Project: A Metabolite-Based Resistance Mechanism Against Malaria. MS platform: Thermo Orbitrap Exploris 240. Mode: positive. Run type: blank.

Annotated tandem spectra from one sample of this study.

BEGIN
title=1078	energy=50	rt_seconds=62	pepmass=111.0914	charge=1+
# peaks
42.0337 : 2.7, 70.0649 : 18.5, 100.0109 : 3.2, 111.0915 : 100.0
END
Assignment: The ion is C6H11N2+.
Fragment ions: 42.0337 C2H4N+ (loss of C4H7N); 70.0649 C4H8N+ (loss of C2H3N); 111.0915 precursor

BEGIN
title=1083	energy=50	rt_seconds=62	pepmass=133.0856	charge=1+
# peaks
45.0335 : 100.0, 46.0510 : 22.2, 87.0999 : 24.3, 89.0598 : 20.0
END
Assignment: The ion is C6H13O3+.
Fragment ions: 45.0335 C2H5O+ (loss of C4H8O2); 89.0598 C4H9O2+ (loss of C2H4O)
Structure candidates for C6H12O3 [M+H]+, most likely first: 25% 9-Crown-3, C1COCCOCCO1; 17% Paraldehyde, CC1OC(C)OC(C)O1; 58% none of these

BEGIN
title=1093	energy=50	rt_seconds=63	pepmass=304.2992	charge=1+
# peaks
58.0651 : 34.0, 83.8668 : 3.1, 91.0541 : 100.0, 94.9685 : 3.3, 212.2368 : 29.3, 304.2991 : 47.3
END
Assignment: The ion is C21H38N+. Class: Benzene and substituted derivatives.
Fragment ions: 58.0651 C3H8N+; 91.0541 C7H7+; 212.2368 C14H30N+ (loss of C7H8); 304.2991 precursor

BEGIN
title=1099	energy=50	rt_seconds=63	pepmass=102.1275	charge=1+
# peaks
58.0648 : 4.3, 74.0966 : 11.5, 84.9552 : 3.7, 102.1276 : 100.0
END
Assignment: Likely formula C6H15N ([M+H]+, ion C6H16N+).
Fragment ions: 58.0648 C3H8N+ (loss of C3H8); 74.0966 C4H12N+ (loss of C2H4); 102.1276 precursor
Structure candidates for C6H15N [M+H]+, most likely first: 37% Triethylamine, CCN(CC)CC; 6% hexylamine, CCCCCCN; 57% none of these

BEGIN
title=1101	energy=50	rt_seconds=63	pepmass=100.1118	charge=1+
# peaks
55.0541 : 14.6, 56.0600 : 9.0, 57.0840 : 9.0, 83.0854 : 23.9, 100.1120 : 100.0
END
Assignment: The ion is C6H14N+.
Fragment ions: 55.0541 C4H7+ (loss of C2H7N); 83.0854 C6H11+ (loss of NH3); 100.1120 precursor

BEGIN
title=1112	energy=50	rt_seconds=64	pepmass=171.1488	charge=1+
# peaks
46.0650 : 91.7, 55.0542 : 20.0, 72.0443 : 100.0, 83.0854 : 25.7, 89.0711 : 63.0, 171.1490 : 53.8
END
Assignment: Best structure, with high confidence: 3-Cyclohexyl-1,1-dimethylurea, CN(C)C(=O)NC1CCCCC1 (C9H18N2O, [M+H]+).
Fragment ions: 46.0650 C2H8N+ (loss of C7H11NO); 55.0542 C4H7+ (loss of C5H12N2O); 72.0443 C3H6NO+ (loss of C6H13N); 83.0854 C6H11+ from *C1CCCCC1; 89.0711 C3H9N2O+ (loss of C6H10); 171.1490 precursor
Structure candidates for C9H18N2O [M+H]+, most likely first: 92% 3-Cyclohexyl-1,1-dimethylurea, CN(C)C(=O)NC1CCCCC1; 8% none of these

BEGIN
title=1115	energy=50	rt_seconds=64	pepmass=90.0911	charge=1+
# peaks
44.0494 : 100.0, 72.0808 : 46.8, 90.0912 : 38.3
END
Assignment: Likely formula C4H11NO ([M+H]+, ion C4H12NO+).
Fragment ions: 44.0494 C2H6N+ (loss of C2H6O); 72.0808 C4H10N+ (loss of H2O); 90.0912 precursor
Structure candidates for C4H11NO [M+H]+, most likely first: 27% 2-(ethylamino)ethanol, CCNCCO; 25% Dimethylethanolamine, CN(C)CCO; 5% 3-(methylamino)propan-1-ol, CNCCCO; 43% none of these

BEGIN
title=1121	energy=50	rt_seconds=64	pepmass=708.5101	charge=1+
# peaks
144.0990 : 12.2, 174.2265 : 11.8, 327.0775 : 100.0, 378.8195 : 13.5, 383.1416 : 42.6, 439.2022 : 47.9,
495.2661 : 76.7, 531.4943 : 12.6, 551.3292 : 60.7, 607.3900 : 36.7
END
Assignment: No confident match or formula.

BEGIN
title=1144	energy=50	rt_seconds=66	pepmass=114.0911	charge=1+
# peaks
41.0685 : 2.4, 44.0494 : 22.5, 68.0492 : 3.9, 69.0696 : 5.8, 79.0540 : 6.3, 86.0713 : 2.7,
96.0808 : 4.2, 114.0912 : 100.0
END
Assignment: The ion is C6H12NO+.
Fragment ions: 44.0494 C2H6N+ (loss of C4H6O); 68.0492 C4H6N+ (loss of C2H6O); 69.0696 C5H9+ (loss of CH3NO); 79.0540 C6H7+ (loss of H2O + NH3); 96.0808 C6H10N+ (loss of H2O); 114.0912 precursor

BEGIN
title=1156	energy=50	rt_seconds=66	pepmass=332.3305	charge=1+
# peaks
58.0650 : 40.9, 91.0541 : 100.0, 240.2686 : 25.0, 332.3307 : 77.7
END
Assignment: The ion is C23H42N+.
Fragment ions: 58.0650 C3H8N+; 91.0541 C7H7+; 240.2686 C16H34N+ (loss of C7H8); 332.3307 precursor

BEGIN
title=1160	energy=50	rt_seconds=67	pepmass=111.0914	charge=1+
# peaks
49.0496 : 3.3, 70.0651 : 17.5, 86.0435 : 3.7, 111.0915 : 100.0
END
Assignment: The ion is C6H11N2+.
Fragment ions: 70.0651 C4H8N+ (loss of C2H3N); 111.0915 precursor

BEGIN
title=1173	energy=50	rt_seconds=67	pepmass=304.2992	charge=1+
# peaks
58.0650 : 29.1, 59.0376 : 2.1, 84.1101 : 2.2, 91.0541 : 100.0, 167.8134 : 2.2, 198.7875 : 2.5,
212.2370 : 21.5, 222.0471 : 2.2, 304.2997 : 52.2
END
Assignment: The ion is C21H38N+.
Fragment ions: 58.0650 C3H8N+; 91.0541 C7H7+; 212.2370 C14H30N+ (loss of C7H8); 304.2997 precursor

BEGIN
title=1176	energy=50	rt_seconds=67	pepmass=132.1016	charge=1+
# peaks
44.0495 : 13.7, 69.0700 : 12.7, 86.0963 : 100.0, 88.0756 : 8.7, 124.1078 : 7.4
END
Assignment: Likely formula C6H13NO2 ([M+H]+, ion C6H14NO2+).
Fragment ions: 44.0495 C2H6N+ (loss of C4H8O2); 69.0700 C5H9+ (loss of CH5NO2); 86.0963 C5H12N+ (loss of CH2O2); 88.0756 C4H10NO+ (loss of C2H4O)
Structure candidates for C6H13NO2 [M+H]+, most likely first: 26% Leucine, CC(C)CC(N)C(=O)O; 5% Isoleucine, CCC(C)C(N)C(=O)O; 69% none of these

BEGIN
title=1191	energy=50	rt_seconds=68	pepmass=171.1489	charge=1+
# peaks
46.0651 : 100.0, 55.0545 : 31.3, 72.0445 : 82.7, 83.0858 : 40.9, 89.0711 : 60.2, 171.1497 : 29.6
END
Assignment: Best structure, with high confidence: 3-Cyclohexyl-1,1-dimethylurea, CN(C)C(=O)NC1CCCCC1 (C9H18N2O, [M+H]+). Class: Organic carbonic acids and derivatives.
Fragment ions: 46.0651 C2H8N+ (loss of C7H11NO); 55.0545 C4H7+ (loss of C5H12N2O); 72.0445 C3H6NO+ (loss of C6H13N); 83.0858 C6H11+ from *C1CCCCC1; 89.0711 C3H9N2O+ (loss of C6H10); 171.1497 precursor
Structure candidates for C9H18N2O [M+H]+, most likely first: 92% 3-Cyclohexyl-1,1-dimethylurea, CN(C)C(=O)NC1CCCCC1; 8% none of these

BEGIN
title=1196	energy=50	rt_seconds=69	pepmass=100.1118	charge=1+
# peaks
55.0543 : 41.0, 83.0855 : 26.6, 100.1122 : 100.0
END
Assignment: The ion is C6H14N+.
Fragment ions: 55.0543 C4H7+ (loss of C2H7N); 83.0855 C6H11+ (loss of NH3); 100.1122 precursor

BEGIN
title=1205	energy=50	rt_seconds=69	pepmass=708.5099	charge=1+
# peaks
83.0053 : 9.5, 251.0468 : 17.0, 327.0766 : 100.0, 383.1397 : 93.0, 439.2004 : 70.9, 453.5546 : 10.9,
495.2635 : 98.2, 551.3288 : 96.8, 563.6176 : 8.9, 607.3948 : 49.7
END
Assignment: Not annotated.

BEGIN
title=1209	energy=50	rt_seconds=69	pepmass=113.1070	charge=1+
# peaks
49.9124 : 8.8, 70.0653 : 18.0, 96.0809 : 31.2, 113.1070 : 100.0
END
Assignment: The ion is C6H13N2+.
Fragment ions: 70.0653 C4H8N+ (loss of C2H5N); 96.0809 C6H10N+ (loss of NH3); 113.1070 precursor

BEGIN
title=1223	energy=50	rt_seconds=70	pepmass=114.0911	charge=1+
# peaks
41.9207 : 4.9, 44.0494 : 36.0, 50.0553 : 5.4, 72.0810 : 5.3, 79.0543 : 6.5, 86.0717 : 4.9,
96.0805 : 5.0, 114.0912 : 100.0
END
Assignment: The ion is C6H12NO+.
Fragment ions: 44.0494 C2H6N+ (loss of C4H6O); 72.0810 C4H10N+ (loss of C2H2O); 79.0543 C6H7+ (loss of H2O + NH3); 96.0805 C6H10N+ (loss of H2O); 114.0912 precursor

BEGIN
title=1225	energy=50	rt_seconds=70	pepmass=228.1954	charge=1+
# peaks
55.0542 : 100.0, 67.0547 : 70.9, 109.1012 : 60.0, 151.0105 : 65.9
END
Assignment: The ion is C13H26NO2+.
Fragment ions: 55.0542 C4H7+ (loss of C9H19NO2); 67.0547 C5H7+ (loss of C8H19NO2); 109.1012 C8H13+ (loss of C5H13NO2)

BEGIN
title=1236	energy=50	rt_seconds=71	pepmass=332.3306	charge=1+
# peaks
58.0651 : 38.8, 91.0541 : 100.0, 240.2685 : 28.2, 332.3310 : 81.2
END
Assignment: [M]+ of C23H42N: Benzyl-dimethyl-tetradecylammonium, CCCCCCCCCCCCCC[N+](C)(C)Cc1ccccc1, or an isomer much like it.
Fragment ions: 58.0651 C3H8N+; 91.0541 C7H7+; 240.2685 C16H34N+ (loss of C7H8); 332.3310 precursor
Structure candidates for C23H42N [M]+, most likely first: 97% Benzyl-dimethyl-tetradecylammonium, CCCCCCCCCCCCCC[N+](C)(C)Cc1ccccc1; 3% none of these
